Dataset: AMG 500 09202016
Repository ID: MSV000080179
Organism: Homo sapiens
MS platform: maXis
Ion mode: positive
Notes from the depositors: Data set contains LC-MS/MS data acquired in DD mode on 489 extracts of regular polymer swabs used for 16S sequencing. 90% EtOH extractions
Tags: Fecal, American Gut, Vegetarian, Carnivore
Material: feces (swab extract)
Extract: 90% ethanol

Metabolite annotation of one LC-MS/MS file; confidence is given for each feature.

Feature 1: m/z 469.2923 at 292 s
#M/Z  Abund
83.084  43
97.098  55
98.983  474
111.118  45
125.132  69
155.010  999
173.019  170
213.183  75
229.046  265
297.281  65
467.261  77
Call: Main product ions: 229.046 C6H14O7P+, 213.183 C13H25O2+, 173.019 C3H10O6P+, 155.010 C3H8O5P+, 125.132 C9H17+, 98.983 H4O4P+. Lipid LPG O-16:1 (C22H45O8P, [M+H]+); chains and positions are not fixed. Confidence 0.91.

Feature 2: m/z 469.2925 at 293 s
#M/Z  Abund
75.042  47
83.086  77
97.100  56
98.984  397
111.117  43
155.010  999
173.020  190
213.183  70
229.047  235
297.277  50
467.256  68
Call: Peaks explained: 155.010 C3H8O5P+, 98.984 H4O4P+. Lipid LPG O-16:1 (C22H45O8P, [M+H]+); chains and positions are not fixed. Confidence 0.91.

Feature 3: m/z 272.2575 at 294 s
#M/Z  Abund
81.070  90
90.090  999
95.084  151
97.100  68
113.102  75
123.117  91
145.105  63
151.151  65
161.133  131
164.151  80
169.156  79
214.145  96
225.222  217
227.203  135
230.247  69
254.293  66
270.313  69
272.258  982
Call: The ion is C16H34NO2+. Confidence 0.96.

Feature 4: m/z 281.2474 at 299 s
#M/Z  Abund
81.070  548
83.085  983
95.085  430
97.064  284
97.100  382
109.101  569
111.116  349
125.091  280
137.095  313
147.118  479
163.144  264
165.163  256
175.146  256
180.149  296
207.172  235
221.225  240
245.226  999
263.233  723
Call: Assigned ions: 245.226 C18H29+, 109.101 C8H13+, 83.085 C6H11+. The ion is C18H33O2+. Confidence 1.00.

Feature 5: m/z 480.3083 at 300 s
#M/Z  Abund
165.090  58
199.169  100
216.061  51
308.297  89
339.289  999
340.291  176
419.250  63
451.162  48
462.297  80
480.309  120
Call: Main product ions: 339.289 C21H39O3+, 199.169 C12H23O2+. Level 3: LPE 18:1 | C23H46NO7P | [M+H]+.

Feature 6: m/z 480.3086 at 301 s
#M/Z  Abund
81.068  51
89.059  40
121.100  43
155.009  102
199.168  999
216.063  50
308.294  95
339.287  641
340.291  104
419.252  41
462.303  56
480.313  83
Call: Peaks explained: 339.287 C21H39O3+, 199.168 C12H23O2+. [M+H]+ of LPE 18:1, C23H46NO7P (rule-based lipid annotation).

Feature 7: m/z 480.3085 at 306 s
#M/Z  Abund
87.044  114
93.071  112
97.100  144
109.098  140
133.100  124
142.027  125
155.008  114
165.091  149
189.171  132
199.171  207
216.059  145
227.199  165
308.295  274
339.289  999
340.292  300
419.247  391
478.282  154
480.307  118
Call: Peaks explained: 339.289 C21H39O3+, 227.199 C14H27O2+, 165.091 C10H13O2+, 97.100 C7H13+. lysophosphatidylethanolamine; LPE 18:1; C23H46NO7P; [M+H]+. The chain is known only by its carbons and double bonds.

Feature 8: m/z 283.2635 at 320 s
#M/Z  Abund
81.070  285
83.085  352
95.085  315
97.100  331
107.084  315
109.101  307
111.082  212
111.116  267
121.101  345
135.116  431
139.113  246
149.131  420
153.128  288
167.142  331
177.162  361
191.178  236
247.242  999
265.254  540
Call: Main product ions: 247.242 C18H31+, 149.131 C11H17+, 135.116 C10H15+. The ion is C18H35O2+. Confidence 1.00.

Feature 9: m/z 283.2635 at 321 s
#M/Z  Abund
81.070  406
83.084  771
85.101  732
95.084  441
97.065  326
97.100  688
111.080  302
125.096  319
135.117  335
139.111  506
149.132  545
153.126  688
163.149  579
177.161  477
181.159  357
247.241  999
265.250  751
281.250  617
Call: Peaks explained: 247.241 C18H31+, 97.100 C7H13+, 85.101 C6H13+. The ion is C18H35O2+. Confidence 1.00.

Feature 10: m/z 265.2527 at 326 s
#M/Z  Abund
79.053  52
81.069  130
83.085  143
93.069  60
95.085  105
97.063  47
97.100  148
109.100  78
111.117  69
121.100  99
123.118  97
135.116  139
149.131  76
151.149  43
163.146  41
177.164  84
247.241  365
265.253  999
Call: Fragments: 247.241 C18H31+, 97.100 C7H13+. The ion is C18H33O+. Likely class: Fatty Acyls. Confidence 1.00.

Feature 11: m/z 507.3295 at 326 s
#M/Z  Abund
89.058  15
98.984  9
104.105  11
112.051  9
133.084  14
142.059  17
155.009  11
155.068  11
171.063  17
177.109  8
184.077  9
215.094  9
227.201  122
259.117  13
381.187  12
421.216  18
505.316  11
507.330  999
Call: No annotation.

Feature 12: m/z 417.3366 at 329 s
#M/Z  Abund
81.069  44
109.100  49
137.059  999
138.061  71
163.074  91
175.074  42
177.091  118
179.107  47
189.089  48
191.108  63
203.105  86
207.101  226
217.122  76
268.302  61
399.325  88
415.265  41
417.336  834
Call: The ion is C27H45O3+. Confidence 0.99.

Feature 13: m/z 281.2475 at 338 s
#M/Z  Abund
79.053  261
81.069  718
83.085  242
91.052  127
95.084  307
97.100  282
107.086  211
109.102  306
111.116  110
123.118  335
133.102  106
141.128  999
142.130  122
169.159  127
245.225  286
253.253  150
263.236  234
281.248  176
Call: Peaks explained: 245.225 C18H29+, 141.128 C9H17O+, 97.100 C7H13+, 95.084 C7H11+, 81.069 C6H9+, 79.053 C6H7+. The ion is C18H33O2+. Confidence 1.00.

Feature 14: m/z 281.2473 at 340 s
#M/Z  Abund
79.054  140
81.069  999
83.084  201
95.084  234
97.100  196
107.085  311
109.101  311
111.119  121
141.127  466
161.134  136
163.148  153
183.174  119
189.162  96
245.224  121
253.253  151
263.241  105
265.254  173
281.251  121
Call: Fragment formulas: 141.127 C9H17O+, 81.069 C6H9+. The ion is C18H33O2+. Confidence 1.00.

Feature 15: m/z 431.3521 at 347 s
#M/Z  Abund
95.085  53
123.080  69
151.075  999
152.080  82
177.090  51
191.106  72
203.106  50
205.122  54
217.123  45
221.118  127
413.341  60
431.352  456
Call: Fragment formulas: 413.341 C28H45O2+, 191.106 C12H15O2+, 151.075 C9H11O2+, 123.080 C8H11O+. The ion is C28H47O3+. Likely class: Prenol lipids. Confidence 1.00.

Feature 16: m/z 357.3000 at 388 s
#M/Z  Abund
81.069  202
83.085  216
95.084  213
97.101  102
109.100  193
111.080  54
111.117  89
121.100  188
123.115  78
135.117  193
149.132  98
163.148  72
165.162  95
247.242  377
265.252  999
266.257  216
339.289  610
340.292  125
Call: Losses: H2O (water) to 339.289. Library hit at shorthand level: MG 18:1 | C21H40O4 | [M+H]+.

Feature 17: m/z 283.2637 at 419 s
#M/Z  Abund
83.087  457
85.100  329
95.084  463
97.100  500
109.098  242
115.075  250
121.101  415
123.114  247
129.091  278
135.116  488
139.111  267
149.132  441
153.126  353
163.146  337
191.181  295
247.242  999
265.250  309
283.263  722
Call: Fragments: 247.242 C18H31+, 153.126 C10H17O+, 149.132 C11H17+, 135.116 C10H15+, 121.101 C9H13+, 95.084 C7H11+. The ion is C18H35O2+. Confidence 1.00.

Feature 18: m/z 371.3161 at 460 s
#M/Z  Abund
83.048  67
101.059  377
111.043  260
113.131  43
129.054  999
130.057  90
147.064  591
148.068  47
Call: Peaks explained: 147.064 C6H11O4+, 129.054 C6H9O3+, 111.043 C6H7O2+, 101.059 C5H9O2+. Level 3: C22H42O4 | [M+H]+ | Di(2-ethylhexyl) adipate or isomer | CCCCC(CC)COC(=O)CCCCC(=O)OCC(CC)CCCC

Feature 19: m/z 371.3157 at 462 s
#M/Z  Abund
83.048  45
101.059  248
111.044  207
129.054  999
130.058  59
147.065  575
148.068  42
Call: Fragments: 147.065 C6H11O4+, 129.054 C6H9O3+, 101.059 C5H9O2+. Putatively Di(2-ethylhexyl) adipate (C22H42O4, [M+H]+): CCCCC(CC)COC(=O)CCCCC(=O)OCC(CC)CCCC. (Lipids and lipid-like molecules / Fatty Acyls)

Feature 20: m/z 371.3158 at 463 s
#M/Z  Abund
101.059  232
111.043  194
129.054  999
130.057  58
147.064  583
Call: Main product ions: 147.064 C6H11O4+, 129.054 C6H9O3+, 111.043 C6H7O2+, 101.059 C5H9O2+. [M+H]+, C22H42O4, C(CCC(=O)OCC(CC)CCCC)CC(=O)OCC(CC)CCCC, Di(2-ethylhexyl) adipate [level 2] Regioisomers cannot be ruled out by MS2.

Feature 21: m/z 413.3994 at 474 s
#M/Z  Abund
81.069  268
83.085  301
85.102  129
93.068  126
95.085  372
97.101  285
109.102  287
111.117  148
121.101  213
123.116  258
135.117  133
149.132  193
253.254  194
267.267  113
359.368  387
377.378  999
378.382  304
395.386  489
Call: Peaks explained: 395.386 C26H51O2+, 377.378 C26H49O+, 109.102 C8H13+, 97.101 C7H13+, 95.085 C7H11+, 83.085 C6H11+. Ion C26H53O3+, likely [M+H]+ of C26H52O3; structure open. Likely class: Fatty Acyls. Confidence 0.98.

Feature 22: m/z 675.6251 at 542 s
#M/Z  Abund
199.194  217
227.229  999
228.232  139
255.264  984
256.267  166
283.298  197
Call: No annotation.

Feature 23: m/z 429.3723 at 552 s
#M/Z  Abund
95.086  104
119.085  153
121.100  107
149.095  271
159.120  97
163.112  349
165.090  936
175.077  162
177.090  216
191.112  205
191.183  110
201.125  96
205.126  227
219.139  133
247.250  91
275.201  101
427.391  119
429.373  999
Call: Peaks explained: 177.090 C11H13O2+, 165.090 C10H13O2+, 163.112 C11H15O+, 149.095 C10H13O+. The ion is C29H49O2+. Confidence 0.99.

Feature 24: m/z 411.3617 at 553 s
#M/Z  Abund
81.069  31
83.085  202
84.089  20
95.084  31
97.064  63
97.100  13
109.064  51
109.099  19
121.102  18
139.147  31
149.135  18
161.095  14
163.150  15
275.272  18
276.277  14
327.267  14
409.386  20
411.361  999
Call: Fragment formulas: 109.064 C7H9O+, 97.064 C6H9O+, 83.085 C6H11+. Ion C29H47O+, likely [M+H]+ of C29H46O; structure open. Likely class: Steroids and steroid derivatives. Confidence 0.94.
Chance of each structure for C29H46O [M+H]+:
- Stigmasta-4,22-dien-3-one, CCC(C=CC(C)C1CCC2C3CCC4=CC(=O)CCC4(C)C3CCC12C)C(C)C (0.49)
- C=C(C)C(C)(C)CCC(C)C1CCC2C3CCC4=CC(=O)CCC4(C)C3CCC12C (0.04)
- CCC(=CCC(C)C)C(C)C1CCC2C3CCC4=CC(=O)CCC4(C)C3CCC12C (0.04)
- something else (0.43)

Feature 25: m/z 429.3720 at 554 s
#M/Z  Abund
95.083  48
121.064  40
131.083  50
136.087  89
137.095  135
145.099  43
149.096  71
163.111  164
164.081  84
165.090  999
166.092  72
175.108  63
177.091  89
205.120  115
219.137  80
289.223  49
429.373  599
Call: Assigned ions: 219.137 C14H19O2+, 177.091 C11H13O2+, 165.090 C10H13O2+, 163.111 C11H15O+, 149.096 C10H13O+, 137.095 C9H13O+. The ion is C29H49O2+. Confidence 0.99.

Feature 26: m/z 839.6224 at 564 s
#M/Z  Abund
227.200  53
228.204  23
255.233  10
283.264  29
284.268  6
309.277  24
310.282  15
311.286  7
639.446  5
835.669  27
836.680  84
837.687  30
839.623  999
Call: Unassigned.

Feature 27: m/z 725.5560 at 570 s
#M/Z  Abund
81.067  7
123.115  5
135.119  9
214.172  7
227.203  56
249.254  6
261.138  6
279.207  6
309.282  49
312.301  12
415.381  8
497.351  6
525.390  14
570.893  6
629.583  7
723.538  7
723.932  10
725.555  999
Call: No annotation.

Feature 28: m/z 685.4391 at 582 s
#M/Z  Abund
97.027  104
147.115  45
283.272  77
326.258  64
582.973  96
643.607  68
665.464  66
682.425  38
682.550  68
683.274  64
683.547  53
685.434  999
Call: Unassigned.

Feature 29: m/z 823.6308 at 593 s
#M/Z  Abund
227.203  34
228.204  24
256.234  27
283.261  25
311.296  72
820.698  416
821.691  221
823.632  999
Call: Not annotated.
